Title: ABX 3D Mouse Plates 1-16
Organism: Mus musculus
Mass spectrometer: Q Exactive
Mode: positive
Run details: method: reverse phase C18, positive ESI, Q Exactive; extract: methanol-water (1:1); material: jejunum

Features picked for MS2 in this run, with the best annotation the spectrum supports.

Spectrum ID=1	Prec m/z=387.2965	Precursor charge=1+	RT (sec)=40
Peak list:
70.065		9 = C4H8N+
72.081		11 = C4H10N+
84.045		5 = C4H6NO+
84.081		100 = C5H10N+
85.065		3
85.084		3
86.097		11 = C5H12N+
102.092		3
129.066		2
129.102		7
129.139		18 = C7H17N2+
138.128		3
167.154		4 = C10H19N2+
175.144		3
183.149		23 = C10H19N2O+
211.143		7 = C11H19N2O2+
215.139		2
228.207		15 = C12H26N3O+
256.202		8 = C13H26N3O2+
274.213		17 = C13H28N3O3+
387.297		79 = C19H39N4O4+ precursor
//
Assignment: Likely formula C19H38N4O4 ([M+H]+, ion C19H39N4O4+). Class: Carboxylic acids and derivatives. (p = 0.97)

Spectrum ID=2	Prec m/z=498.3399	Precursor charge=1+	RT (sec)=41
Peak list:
70.065		59 = C4H8N+
72.081		4 = C4H10N+
84.081		3 = C5H10N+
86.097		52 = C5H12N+
110.071		6 = C5H8N3+
112.087		7 = C5H10N3+
115.087		10 = C5H11N2O+
116.071		4 = C5H10NO2+
129.102		3
140.082		18 = C6H10N3O+
158.093		12 = C6H12N3O2+
175.119		34 = C6H15N4O2+
185.103		3 = C7H13N4O2+
199.181		15 = C11H23N2O+
212.139		7 = C10H18N3O2+
213.124		2 = C10H17N2O3+
227.176		6 = C12H23N2O2+
230.150		2
254.161		2 = C11H20N5O2+
255.145		43 = C11H19N4O3+
272.172		30 = C11H22N5O3+
498.340		100 = C23H44N7O5+ precursor
//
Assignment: Composition C23H44N7O5+; not identified further. Class: Polypeptides. (p = 1.00)

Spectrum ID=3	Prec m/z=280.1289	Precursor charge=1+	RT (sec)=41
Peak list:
70.029		8 = C3H4NO+
70.066		26 = C4H8N+
72.081		38 = C4H10N+
84.045		7
84.081		13 = C5H10N+
86.097		17 = C5H12N+
87.055		33 = C3H7N2O+
91.054		13 = C7H7+
104.053		14
120.081		100 = C8H10N+
129.102		14
136.076		51
166.086		18 = C9H12NO2+
172.076		8 = C11H10NO+
175.087		42 = C10H11N2O+
177.103		36 = C10H13N2O+
200.071		78 = C12H10NO2+
221.093		25 = C11H13N2O3+
234.124		7 = C12H16N3O2+
245.092		7 = C13H13N2O3+
246.076		38
263.104		11
//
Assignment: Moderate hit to asparaginyl-phenylalanine, NC(=O)CC(N)C(=O)NC(Cc1ccccc1)C(=O)O; C13H17N3O4 as [M+H]+. The formula is firmer than the structure. Class: Organic acids and derivatives / Carboxylic acids and derivatives.

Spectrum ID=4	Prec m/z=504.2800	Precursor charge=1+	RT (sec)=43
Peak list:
70.065		57 = C4H8N+
72.081		38 = C4H10N+
74.060		7 = C3H8NO+
84.045		8 = C4H6NO+
84.081		44 = C5H10N+
86.097		100 = C5H12N+
98.060		14 = C5H8NO+
102.055		20 = C4H8NO2+
116.071		7 = C5H10NO2+
126.055		26 = C6H8NO2+
129.066		8 = C5H9N2O2+
129.102		47
130.086		12 = C6H12NO2+
147.113		19 = C6H15N2O2+
187.072		8 = C7H11N2O4+
195.113		19 = C10H15N2O2+
201.123		16 = C9H17N2O3+
213.124		36 = C10H17N2O3+
245.077		7 = C9H13N2O6+
260.196		7 = C12H26N3O3+
310.176		29 = C15H24N3O4+
504.274		24
//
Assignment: Likely formula C25H37N5O6 ([M+H]+, ion C25H38N5O6+). (p = 0.91).
Ranked candidates for C25H37N5O6 [M+H]+: 57% O=C(O)C1CCCN1C(=O)C1CCCN1C(=O)C1CCCN1C(=O)C1CCCN1C(=O)C1CCCN1; 43% not listed

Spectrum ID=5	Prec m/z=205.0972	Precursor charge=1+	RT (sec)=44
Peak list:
118.065		10 = C8H8N+
120.081		84 = C8H10N+
121.084		4
132.081		9 = C9H10N+
144.081		15 = C10H10N+
146.060		89 = C9H8NO+
147.064		4
159.092		10 = C10H11N2+
160.076		2
170.060		7 = C11H8NO+
177.102		10 = C10H13N2O+
188.071		100 = C11H10NO2+
189.074		5
205.097		3 = C11H13N2O2+ precursor
//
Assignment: Composition C11H13N2O2+; not identified further. (p = 1.00).
Ranked candidates for C11H12N2O2 [M+H]+: 25% O=C1CNC(=O)C(Cc2ccccc2)N1; 75% not listed

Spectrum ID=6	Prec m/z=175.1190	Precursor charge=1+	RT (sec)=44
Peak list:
60.056		68
70.066		100 = C4H8N+
71.069		2
72.081		14 = C4H10N+
84.081		2
91.054		6
112.087		9 = C5H10N3+
115.087		2 = C5H11N2O+
116.071		66 = C5H10NO2+ (piece *CCCC(N)C(=O)O)
117.074		2
130.098		25 = C5H12N3O+
157.109		4 = C6H13N4O+
158.060		3
158.093		23 = C6H12N3O2+
175.119		81 = C6H15N4O2+ precursor
//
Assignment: C6H14N4O2, seen as [M+H]+. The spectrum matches Arginine, N=C(N)NCCCC(N)C(=O)O (MSI level 2). Belongs to Organic acids and derivatives > Carboxylic acids and derivatives. May be an in-source fragment of 2.

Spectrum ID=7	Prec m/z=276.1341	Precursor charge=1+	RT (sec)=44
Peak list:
60.045		7 = C2H6NO+
70.065		7 = C4H8N+
83.061		100 = C4H7N2+
84.045		18 = C4H6NO+
84.081		22 = C5H10N+
85.028		7 = C4H5O2+
86.097		19 = C5H12N+
102.055		5 = C4H8NO2+
117.066		5 = C4H9N2O2+
120.081		54 = C8H10N+
129.066		6 = C5H9N2O2+
129.102		16
132.102		9 = C6H14NO2+
136.076		5 = C8H10NO+
143.118		5
145.061		5 = C5H9N2O3+
166.086		17 = C9H12NO2+
189.123		4
230.129		15 = C13H16N3O+
231.113		8 = C13H15N2O2+
258.145		5
276.134		53 = C14H18N3O3+ precursor
//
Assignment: Composition C14H18N3O3+; not identified further. Class: Carboxylic acids and derivatives. (p = 0.90)

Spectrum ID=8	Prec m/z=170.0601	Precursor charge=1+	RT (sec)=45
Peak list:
70.066		3
72.081		13
86.097		4
89.071		1
110.071		1
115.054		11 = C9H7+
142.065		19 = C10H8N+
143.069		1
143.118		3
160.076		2
170.060		100 = C11H8NO+ precursor
//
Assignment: Composition C11H8NO+; not identified further. (p = 1.00).
Ranked candidates for C11H9NO2 [M+H-H2O]+: 30% Indoleacrylic acid, O=C(O)C=Cc1c[nH]c2ccccc12; 12% 3-amino-2-naphthoic acid, Nc1cc2ccccc2cc1C(=O)O; 58% not listed

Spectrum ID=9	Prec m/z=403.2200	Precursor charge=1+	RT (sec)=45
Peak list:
70.065		48 = C4H8N+
72.081		88 = C4H10N+
74.060		10 = C3H8NO+
84.044		14 = C4H6NO+
84.081		31 = C5H10N+
86.097		100 = C5H12N+
101.071		16 = C4H9N2O+
102.055		14 = C4H8NO2+
116.071		10 = C5H10NO2+
129.102		23
157.134		19 = C8H17N2O+
171.149		11 = C9H19N2O+
173.092		14 = C7H13N2O3+
175.119		15 = C6H15N4O2+
185.165		26 = C10H21N2O+
187.108		10 = C8H15N2O3+
189.125		12
200.103		17 = C8H14N3O3+
201.087		24 = C8H13N2O4+
203.103		15 = C8H15N2O4+
213.160		13 = C11H21N2O2+
288.202		13
//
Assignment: Likely formula C17H30N4O7 ([M+H]+, ion C17H31N4O7+). (p = 0.97)

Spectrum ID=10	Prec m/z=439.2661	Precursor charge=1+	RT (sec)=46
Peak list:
70.065		16 = C4H8N+
72.081		12 = C4H10N+
84.045		5 = C4H6NO+
84.081		7 = C5H10N+
86.097		27 = C5H12N+
110.071		100 = C5H8N3+
120.081		10 = C8H10N+
129.103		8
136.076		5 = C8H10NO+
138.066		12 = C6H8N3O+
156.077		4 = C6H10N3O2+
178.134		32 = C10H16N3+
199.180		6 = C11H23N2O+
206.129		6 = C11H16N3O+
223.156		93 = C11H19N4O+
224.159		5
227.176		2
251.151		66 = C12H19N4O2+
327.128		5
346.224		13 = C18H28N5O2+
364.234		5 = C18H30N5O3+
439.267		7 = C20H35N6O5+ precursor
//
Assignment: Likely formula C20H34N6O5 ([M+H]+, ion C20H35N6O5+). Class: Polypeptides. (p = 0.99)

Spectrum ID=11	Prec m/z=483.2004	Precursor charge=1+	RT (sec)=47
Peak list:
70.066		11 = C4H8N+
72.081		3
84.081		3
86.097		6 = C5H12N+
110.071		100 = C5H8N3+
120.081		4 = C8H10N+
136.076		5 = C8H10NO+
173.092		13 = C7H13N2O3+
311.117		16 = C13H19N4O3S+
483.207		7 = C20H31N6O6S+ precursor
//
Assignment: Likely formula C20H30N6O6S ([M+H]+, ion C20H31N6O6S+). Class: Carboxylic acids and derivatives. (p = 0.99).
Ranked candidates for C20H30N6O6S [M+H]+: 23% CSCCC(NC(C)=O)C(=O)NC(Cc1cnc[nH]1)C(=O)N1CCCC1C(=O)NCC(=O)O (in silico); 77% not listed

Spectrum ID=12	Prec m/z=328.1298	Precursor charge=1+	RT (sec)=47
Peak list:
60.045		2
70.065		34 = C4H8N+
72.081		17 = C4H10N+
74.060		3 = C3H8NO+
84.045		9 = C4H6NO+
84.081		11 = C5H10N+
86.097		34 = C5H12N+
87.100		2
110.072		11 = C5H8N3+
116.071		5 = C5H10NO2+
129.102		3
136.076		2 = C8H10NO+
147.112		2
156.077		7 = C6H10N3O2+
172.040		27
182.130		2 = C9H16N3O+
183.114		2 = C9H15N2O2+
197.090		55 = C7H14N2NaO3+
201.124		2 = C9H17N2O3+
213.124		2
214.129		3
328.130		100 = C12H23N3NaO4S+ precursor
//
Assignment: Likely formula C12H23N3O4S ([M+Na]+, ion C12H23N3NaO4S+). (p = 0.95)

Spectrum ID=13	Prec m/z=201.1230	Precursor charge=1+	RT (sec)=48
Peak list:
60.045		5 = C2H6NO+
69.070		6 = C5H9+
70.065		7 = C4H8N+
72.081		33 = C4H10N+
74.060		14 = C3H8NO+
84.045		21 = C4H6NO+
86.097		100 = C5H12N+
87.055		6 = C3H7N2O+
87.100		13
88.039		6 = C3H6NO2+
98.024		8 = C4H4NO2+
101.071		15 = C4H9N2O+
102.055		54 = C4H8NO2+
120.081		6 = C8H10N+
128.107		16 = C7H14NO+
138.091		8 = C8H12NO+
141.102		18 = C7H13N2O+
155.081		9 = C7H11N2O2+
156.102		19 = C8H14NO2+
173.092		7 = C7H13N2O3+
173.129		41 = C8H17N2O2+
201.123		10 = C9H17N2O3+ precursor
//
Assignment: Composition C9H17N2O3+; not identified further. Class: Carboxylic acids and derivatives. (p = 1.00)

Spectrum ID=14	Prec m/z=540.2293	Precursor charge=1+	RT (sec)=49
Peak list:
70.065		7 = C4H8N+
72.081		13 = C4H10N+
110.071		3
129.103		6
136.076		100 = C8H10NO+
175.107		2
226.155		2
235.144		5 = C13H19N2O2+
348.121		16
366.131		7 = C16H20N3O7+
//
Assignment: Likely formula C23H33N5O10 ([M+H]+, ion C23H34N5O10+). Class: Polypeptides. (p = 0.97).
Ranked candidates for C23H33N5O10 [M+H]+: 16% CC(C)C(NC(=O)C(Cc1ccc(O)cc1)NC(=O)C(CO)NC(=O)C(N)CC(=O)O)C(=O)NCC(=O)O (in silico); 84% not listed

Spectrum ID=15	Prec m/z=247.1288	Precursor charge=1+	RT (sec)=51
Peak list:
69.070		8 = C5H9+
70.065		12 = C4H8N+
72.081		34 = C4H10N+
84.081		11 = C5H10N+
86.097		100 = C5H12N+
88.039		36 = C3H6NO2+
103.054		10 = C8H7+
110.024		6 = C5H4NO2+
120.081		48 = C8H10N+
132.102		53 = C6H14NO2+
141.102		19 = C7H13N2O+
157.066		6
166.086		21 = C9H12NO2+
172.076		10
182.060		12
183.113		7 = C9H15N2O2+
187.108		13 = C8H15N2O3+
200.071		28
201.074		11
201.124		40 = C9H17N2O3+
212.092		19 = C10H14NO4+
229.119		8 = C10H17N2O4+
//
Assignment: Composition C10H19N2O5+; not identified further. Class: Carboxylic acids and derivatives. (p = 1.00)

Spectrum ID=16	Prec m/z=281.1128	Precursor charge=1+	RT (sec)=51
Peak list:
70.029		4 = C3H4NO+
88.039		36 = C3H6NO2+
91.054		8 = C7H7+ benzyl/tropylium
120.081		100 = C8H10N+ phenylalanine immonium
121.084		4
130.065		5 = C9H8N+
131.049		6 = C9H7O+
149.060		3 = C9H9O2+ (piece *C(Cc1ccccc1)C(=O)O)
166.086		71 = C9H12NO2+
167.090		4
172.076		5 = C11H10NO+
175.087		31 = C10H11N2O+
182.061		4 = C12H8NO+
190.087		3 = C11H12NO2+
200.071		35 = C12H10NO2+
217.097		5 = C12H13N2O2+
221.092		14 = C11H13N2O3+ (piece *C(N)C(O)=NC(Cc1ccccc1)C(=O)O)
235.108		24 = C12H15N2O3+
245.092		3 = C13H13N2O3+
246.076		15 = C13H12NO4+
263.103		4 = C13H15N2O4+
281.113		5 = C13H17N2O5+ precursor
//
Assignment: [M+H]+, C13H16N2O5, NC(CC(=O)O)C(O)=NC(Cc1ccccc1)C(=O)O, Asp-Phe [level 2] A positional isomer or stereoisomer could give the same spectrum. Class: Carboxylic acids and derivatives.

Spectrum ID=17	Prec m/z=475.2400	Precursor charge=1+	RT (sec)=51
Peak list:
70.065		38 = C4H8N+
72.081		100 = C4H10N+
74.060		15 = C3H8NO+
84.045		18 = C4H6NO+
84.081		14 = C5H10N+
86.097		79 = C5H12N+
101.071		10 = C4H9N2O+
102.055		18 = C4H8NO2+
110.071		6 = C5H8N3+
118.086		9 = C5H12NO2+
129.102		24
183.113		18 = C9H15N2O2+
185.166		18 = C10H21N2O+
186.087		11 = C7H12N3O3+
187.108		11 = C8H15N2O3+
201.123		35 = C9H17N2O3+
203.103		17 = C8H15N2O4+
229.119		58 = C10H17N2O4+
245.077		6 = C9H13N2O6+
263.088		14 = C9H15N2O7+
345.130		57 = C14H21N2O8+
346.134		19
//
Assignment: Likely formula C20H34N4O9 ([M+H]+, ion C20H35N4O9+). (p = 0.96)

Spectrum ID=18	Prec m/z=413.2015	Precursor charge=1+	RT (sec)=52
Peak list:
70.065		75 = C4H8N+
72.081		10 = C4H10N+
84.081		15 = C5H10N+
86.097		23 = C5H12N+
102.055		4 = C4H8NO2+
110.071		12 = C5H8N3+
116.071		5 = C5H10NO2+
129.066		4 = C5H9N2O2+
129.102		12
155.082		3 = C7H11N2O2+
157.133		3 = C8H17N2O+
181.059		9 = C6H10N2NaO3+
199.069		5 = C6H12N2NaO4+
212.065		10 = C6H11N3NaO4+
215.139		48 = C10H19N2O3+
229.154		4 = C11H21N2O3+
244.129		5 = C10H18N3O4+
256.091		63 = C8H15N3NaO5+
300.085		4
300.117		58 = C10H19N3NaO6+
369.174		25 = C14H26N4NaO6+
413.202		100 = C16H30N4NaO7+ precursor
//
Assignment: Likely formula C16H30N4O7 ([M+Na]+, ion C16H30N4NaO7+). (p = 0.94)

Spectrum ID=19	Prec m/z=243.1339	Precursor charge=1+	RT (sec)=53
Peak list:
70.066		20 = C4H8N+
72.081		14 = C4H10N+
83.061		3
84.045		42 = C4H6NO+
84.081		16 = C5H10N+
86.097		100 = C5H12N+
87.100		3
102.055		6 = C4H8NO2+
102.092		3
110.072		3
129.066		6 = C5H9N2O2+
129.102		19
132.102		33 = C6H14NO2+
141.066		5 = C6H9N2O2+
142.050		2
147.077		2
197.129		27 = C10H17N2O2+
198.113		7 = C10H16NO3+
215.139		3
243.134		5 = C11H19N2O4+ precursor
//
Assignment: Composition C11H19N2O4+; not identified further. Class: Carboxylic acids and derivatives. (p = 1.00)

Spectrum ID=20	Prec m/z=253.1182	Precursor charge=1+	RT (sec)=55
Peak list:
60.045		57 = C2H6NO+
70.029		2
70.066		17 = C4H8N+
72.081		4 = C4H10N+
84.081		5 = C5H10N+
86.096		5 = C5H12N+
87.056		5 = C3H7N2O+
110.071		17
120.081		96 = C8H10N+ phenylalanine immonium
121.085		3
129.102		3
136.076		5 = C8H10NO+
140.068		11
154.084		16
155.082		3
156.077		11
166.086		100 = C9H12NO2+ (piece *NC(Cc1ccccc1)C(=O)O)
167.089		2
195.112		4 = C10H15N2O2+
207.113		20 = C11H15N2O2+
235.109		4
253.118		14 = C12H17N2O4+ precursor
//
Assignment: [M+H]+, C12H16N2O4, NC(CO)C(=O)NC(Cc1ccccc1)C(=O)O, Ser-phe [level 2]. Class: Organic acids and derivatives > Carboxylic acids and derivatives.

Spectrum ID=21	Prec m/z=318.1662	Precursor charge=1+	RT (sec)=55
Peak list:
56.050		11 = C3H6N+
70.065		36 = C4H8N+
72.081		20 = C4H10N+
84.045		26 = C4H6NO+
84.081		22 = C5H10N+
86.097		100 = C5H12N+
102.055		22 = C4H8NO2+
104.053		14
110.071		17 = C5H8N3+
120.081		20 = C8H10N+
129.102		24
130.086		11 = C6H12NO2+
132.102		43 = C6H14NO2+
141.066		37 = C6H9N2O2+
143.118		13 = C7H15N2O+
144.081		23 = C10H10N+
159.077		34 = C6H11N2O3+
170.060		18 = C11H8NO+
173.129		11 = C8H17N2O2+
187.071		22 = C7H11N2O4+
189.124		13 = C8H17N2O3+
201.124		15 = C9H17N2O3+
//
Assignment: Likely formula C13H23N3O6 ([M+H]+, ion C13H24N3O6+). Class: Carboxylic acids and derivatives. (p = 0.91).
Ranked candidates for C13H23N3O6 [M+H]+: 16% Glu-Gly-Leu, CC(C)CC(NC(=O)CNC(=O)C(N)CCC(=O)O)C(=O)O; 8% Glu-Gly-Ile, CCC(C)C(NC(=O)CNC(=O)C(N)CCC(=O)O)C(=O)O; 76% not listed

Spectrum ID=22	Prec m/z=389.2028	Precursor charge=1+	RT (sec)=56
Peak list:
70.065		17 = C4H8N+
72.081		48 = C4H10N+
84.045		26 = C4H6NO+
84.081		27 = C5H10N+
86.097		100 = C5H12N+
102.055		22 = C4H8NO2+
110.072		10 = C5H8N3+
129.066		16 = C5H9N2O2+
129.102		23
130.087		8 = C6H12NO2+
132.102		29 = C6H14NO2+
143.118		19 = C7H15N2O+
147.077		14 = C5H11N2O3+
147.113		8 = C6H15N2O2+
161.092		10 = C6H13N2O3+
171.113		8 = C8H15N2O2+
185.165		8 = C10H21N2O+
187.072		8 = C7H11N2O4+
201.086		9 = C8H13N2O4+
201.124		19 = C9H17N2O3+
212.103		12 = C9H14N3O3+
258.109		15 = C10H16N3O5+
//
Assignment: Likely formula C16H28N4O7 ([M+H]+, ion C16H29N4O7+). (p = 0.99).
Ranked candidates for C16H28N4O7 [M+H]+: 6% Gln-Glu-Ile, CCC(C)C(NC(=O)C(CCC(=O)O)NC(=O)C(N)CCC(N)=O)C(=O)O; 4% Glu-Gln-Ile, CCC(C)C(NC(=O)C(CCC(N)=O)NC(=O)C(N)CCC(=O)O)C(=O)O; 90% not listed

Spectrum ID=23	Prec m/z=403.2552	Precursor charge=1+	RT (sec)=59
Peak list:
70.066		16 = C4H8N+
72.081		75 = C4H10N+
74.060		30 = C3H8NO+
84.045		9 = C4H6NO+
84.081		9 = C5H10N+
86.097		100 = C5H12N+
102.055		7 = C4H8NO2+
110.071		9 = C5H8N3+
116.071		5 = C5H10NO2+
129.102		13
141.066		5 = C6H9N2O2+
157.134		6 = C8H17N2O+
159.077		8 = C6H11N2O3+
173.092		7 = C7H13N2O3+
175.119		5 = C6H15N4O2+
185.165		33 = C10H21N2O+
187.072		10 = C7H11N2O4+
191.103		35 = C7H15N2O4+
199.180		8 = C11H23N2O+
201.087		9 = C8H13N2O4+
213.160		12 = C11H21N2O2+
217.155		5 = C10H21N2O3+
//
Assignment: Likely formula C18H34N4O6 ([M+H]+, ion C18H35N4O6+). Class: Polypeptides. (p = 0.99)

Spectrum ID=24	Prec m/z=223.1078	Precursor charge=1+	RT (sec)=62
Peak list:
70.065		6 = C4H8N+
84.081		2
86.097		2
110.071		3
120.081		100 = C8H10N+
129.102		2
166.087		35 = C9H12NO2+
177.102		11 = C10H13N2O+
//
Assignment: [M+H]+ of C11H14N2O3: Glycyl-phenylalanine, NCC(=O)NC(Cc1ccccc1)C(=O)O, or an isomer much like it. Class: Carboxylic acids and derivatives. (p = 0.93).
Ranked candidates for C11H14N2O3 [M+H]+: 93% Glycyl-phenylalanine, NCC(=O)NC(Cc1ccccc1)C(=O)O; 7% not listed

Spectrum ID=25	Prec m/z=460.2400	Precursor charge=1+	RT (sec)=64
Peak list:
70.066		20 = C4H8N+
72.081		91 = C4H10N+
74.060		15 = C3H8NO+
84.045		14 = C4H6NO+
84.081		17 = C5H10N+
86.097		100 = C5H12N+
101.071		18 = C4H9N2O+
102.055		10 = C4H8NO2+
129.103		24
130.050		19 = C5H8NO3+
147.077		52 = C5H11N2O3+
173.129		17 = C8H17N2O2+
187.144		38 = C9H19N2O2+
197.129		10 = C10H17N2O2+
199.180		19 = C11H23N2O+
201.124		20 = C9H17N2O3+
214.119		11 = C9H16N3O3+
215.139		28 = C10H19N2O3+
227.175		11 = C12H23N2O2+
242.150		10 = C11H20N3O3+
246.145		17 = C10H20N3O4+
260.161		11 = C11H22N3O4+
//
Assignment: Likely formula C19H33N5O8 ([M+H]+, ion C19H34N5O8+). (p = 0.91)
